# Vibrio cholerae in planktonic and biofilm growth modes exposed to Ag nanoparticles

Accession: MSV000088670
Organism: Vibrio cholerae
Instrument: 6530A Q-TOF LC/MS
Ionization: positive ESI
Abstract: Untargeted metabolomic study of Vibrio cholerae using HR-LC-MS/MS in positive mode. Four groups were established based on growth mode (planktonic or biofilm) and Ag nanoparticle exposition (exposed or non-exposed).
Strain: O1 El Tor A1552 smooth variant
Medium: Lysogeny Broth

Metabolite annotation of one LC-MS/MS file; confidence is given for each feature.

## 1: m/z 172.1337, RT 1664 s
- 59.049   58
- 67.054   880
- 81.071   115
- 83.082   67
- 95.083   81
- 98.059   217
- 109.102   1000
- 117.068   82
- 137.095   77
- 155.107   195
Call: The ion is C9H18NO2+.
Peak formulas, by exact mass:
155.107 C9H15O2+
137.095 C9H13O+
109.102 C8H13+
81.071 C6H9+
67.054 C5H7+
59.049 C3H7O+

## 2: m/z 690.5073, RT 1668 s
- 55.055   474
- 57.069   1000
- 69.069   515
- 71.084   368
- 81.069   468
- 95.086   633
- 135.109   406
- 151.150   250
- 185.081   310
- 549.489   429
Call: Lipid: PE 32:1 (C37H72NO8P, [M+H]+). Sum composition; the individual chains are not resolved.
Peak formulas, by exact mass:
549.489 C35H65O4+
185.081 C9H13O4+
95.086 C7H11+
81.069 C6H9+
71.084 C5H11+
69.069 C5H9+
57.069 C4H9+
55.055 C4H7+

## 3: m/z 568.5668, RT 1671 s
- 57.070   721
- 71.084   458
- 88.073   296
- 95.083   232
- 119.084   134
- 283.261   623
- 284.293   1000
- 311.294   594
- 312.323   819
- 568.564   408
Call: The ion is C36H74NO3+.
Peak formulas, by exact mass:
568.564 precursor
312.323 C20H42NO+
311.294 C20H39O2+
284.293 C18H38NO+
283.261 C18H35O2+
119.084 C9H11+
71.084 C5H11+
57.070 C4H9+

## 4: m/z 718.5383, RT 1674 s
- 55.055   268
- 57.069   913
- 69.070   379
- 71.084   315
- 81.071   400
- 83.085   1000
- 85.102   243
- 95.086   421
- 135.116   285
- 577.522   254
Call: The ion is C39H77NO8P+. Class: Glycerophospholipids.
Peak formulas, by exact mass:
577.522 C37H69O4+
135.116 C10H15+
95.086 C7H11+
85.102 C6H13+
83.085 C6H11+
81.071 C6H9+
71.084 C5H11+
69.070 C5H9+
57.069 C4H9+
55.055 C4H7+

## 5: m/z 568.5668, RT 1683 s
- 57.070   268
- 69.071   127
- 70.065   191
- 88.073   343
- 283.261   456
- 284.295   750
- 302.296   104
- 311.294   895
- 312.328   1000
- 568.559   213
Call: The ion is C36H74NO3+. Class: Fatty Acyls.
Peak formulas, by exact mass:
568.559 precursor
312.328 C20H42NO+
311.294 C20H39O2+
284.295 C18H38NO+
283.261 C18H35O2+
57.070 C4H9+

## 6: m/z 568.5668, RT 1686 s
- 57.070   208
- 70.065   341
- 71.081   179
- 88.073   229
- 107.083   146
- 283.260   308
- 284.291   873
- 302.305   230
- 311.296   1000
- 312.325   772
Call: The ion is C36H74NO3+.
Peak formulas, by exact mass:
312.325 C20H42NO+
311.296 C20H39O2+
302.305 C18H40NO2+
284.291 C18H38NO+
283.260 C18H35O2+
57.070 C4H9+

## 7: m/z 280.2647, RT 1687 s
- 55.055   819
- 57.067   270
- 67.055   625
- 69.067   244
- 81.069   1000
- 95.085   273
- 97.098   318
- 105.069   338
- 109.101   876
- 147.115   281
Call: The ion is C18H34NO+.
Peak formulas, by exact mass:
147.115 C11H15+
109.101 C8H13+
105.069 C8H9+
95.085 C7H11+
81.069 C6H9+
67.055 C5H7+
55.055 C4H7+

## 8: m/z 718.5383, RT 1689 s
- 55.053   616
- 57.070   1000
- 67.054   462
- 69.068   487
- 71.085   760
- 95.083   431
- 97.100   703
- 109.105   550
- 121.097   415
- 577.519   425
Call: [M+H]+ of PE 34:1, C39H76NO8P (rule-based lipid annotation).
Peak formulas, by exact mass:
577.519 C37H69O4+
97.100 C7H13+
95.083 C7H11+
71.085 C5H11+
69.068 C5H9+
67.054 C5H7+
57.070 C4H9+
55.053 C4H7+

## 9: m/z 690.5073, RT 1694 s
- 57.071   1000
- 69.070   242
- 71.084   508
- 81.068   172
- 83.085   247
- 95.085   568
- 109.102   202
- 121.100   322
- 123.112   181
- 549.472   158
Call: [M+H]+ of PE 32:1, C37H72NO8P.
Peak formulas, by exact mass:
121.100 C9H13+
109.102 C8H13+
95.085 C7H11+
83.085 C6H11+
71.084 C5H11+
69.070 C5H9+
57.071 C4H9+

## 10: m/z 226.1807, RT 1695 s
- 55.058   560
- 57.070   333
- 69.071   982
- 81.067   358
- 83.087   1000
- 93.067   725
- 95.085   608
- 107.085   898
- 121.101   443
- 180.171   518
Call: The ion is C13H24NO2+.
Peak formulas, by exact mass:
121.101 C9H13+
107.085 C8H11+
95.085 C7H11+
83.087 C6H11+
69.071 C5H9+
57.070 C4H9+

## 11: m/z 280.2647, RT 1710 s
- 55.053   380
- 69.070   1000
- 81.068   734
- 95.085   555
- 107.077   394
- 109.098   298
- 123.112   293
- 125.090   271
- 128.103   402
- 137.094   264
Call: The ion is C18H34NO+.
Peak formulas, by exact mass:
137.094 C9H13O+
95.085 C7H11+
81.068 C6H9+
69.070 C5H9+
55.053 C4H7+

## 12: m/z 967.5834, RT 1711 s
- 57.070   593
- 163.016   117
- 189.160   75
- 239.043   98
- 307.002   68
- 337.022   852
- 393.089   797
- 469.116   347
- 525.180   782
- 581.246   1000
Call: Unknown.

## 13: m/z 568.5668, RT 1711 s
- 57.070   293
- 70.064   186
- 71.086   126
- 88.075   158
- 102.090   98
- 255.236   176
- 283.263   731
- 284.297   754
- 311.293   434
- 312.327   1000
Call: The ion is C36H74NO3+. Class: Fatty Acyls.
Peak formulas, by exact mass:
312.327 C20H42NO+
311.293 C20H39O2+
283.263 C18H35O2+
71.086 C5H11+
57.070 C4H9+

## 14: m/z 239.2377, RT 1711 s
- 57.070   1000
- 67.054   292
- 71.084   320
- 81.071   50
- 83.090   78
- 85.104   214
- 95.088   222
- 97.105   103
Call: The ion is C16H31O+. Class: Fatty Acyls.
Peak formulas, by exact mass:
81.071 C6H9+
71.084 C5H11+
67.054 C5H7+
57.070 C4H9+

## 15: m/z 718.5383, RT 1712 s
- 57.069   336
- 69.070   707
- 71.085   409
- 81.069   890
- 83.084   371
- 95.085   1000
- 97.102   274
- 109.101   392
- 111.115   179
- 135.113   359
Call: [M+H]+ of PE 34:1, C39H76NO8P.
Peak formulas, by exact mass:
111.115 C8H15+
109.101 C8H13+
97.102 C7H13+
95.085 C7H11+
83.084 C6H11+
81.069 C6H9+
71.085 C5H11+
69.070 C5H9+
57.069 C4H9+

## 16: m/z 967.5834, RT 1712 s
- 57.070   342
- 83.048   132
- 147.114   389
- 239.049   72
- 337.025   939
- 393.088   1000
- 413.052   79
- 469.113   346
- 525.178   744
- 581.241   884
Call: No confident match or formula.

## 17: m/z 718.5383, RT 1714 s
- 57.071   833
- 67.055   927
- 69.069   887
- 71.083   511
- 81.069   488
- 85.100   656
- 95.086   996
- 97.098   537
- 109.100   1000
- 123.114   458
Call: [M+H]+ of PE 34:1, C39H76NO8P.
Peak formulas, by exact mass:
109.100 C8H13+
95.086 C7H11+
85.100 C6H13+
81.069 C6H9+
69.069 C5H9+
67.055 C5H7+
57.071 C4H9+

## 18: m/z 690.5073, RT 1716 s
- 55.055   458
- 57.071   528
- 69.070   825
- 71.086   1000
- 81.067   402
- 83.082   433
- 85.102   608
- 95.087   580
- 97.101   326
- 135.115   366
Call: [M+H]+ of PE 32:1, C37H72NO8P.
Peak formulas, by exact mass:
135.115 C10H15+
97.101 C7H13+
85.102 C6H13+
71.086 C5H11+
69.070 C5H9+
57.071 C4H9+
55.055 C4H7+

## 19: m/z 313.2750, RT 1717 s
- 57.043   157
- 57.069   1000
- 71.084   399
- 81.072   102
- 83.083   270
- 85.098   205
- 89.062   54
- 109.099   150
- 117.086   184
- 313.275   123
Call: The ion is C19H37O3+. Possibly formed in the source.
Peak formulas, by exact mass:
313.275 precursor
71.084 C5H11+
57.069 C4H9+

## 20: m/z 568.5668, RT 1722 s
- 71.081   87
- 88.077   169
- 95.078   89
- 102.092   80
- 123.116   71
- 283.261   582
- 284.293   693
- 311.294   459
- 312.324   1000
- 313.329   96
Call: The ion is C36H74NO3+. Class: Fatty Acyls.
Peak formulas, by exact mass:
312.324 C20H42NO+
311.294 C20H39O2+
284.293 C18H38NO+
283.261 C18H35O2+
123.116 C9H15+
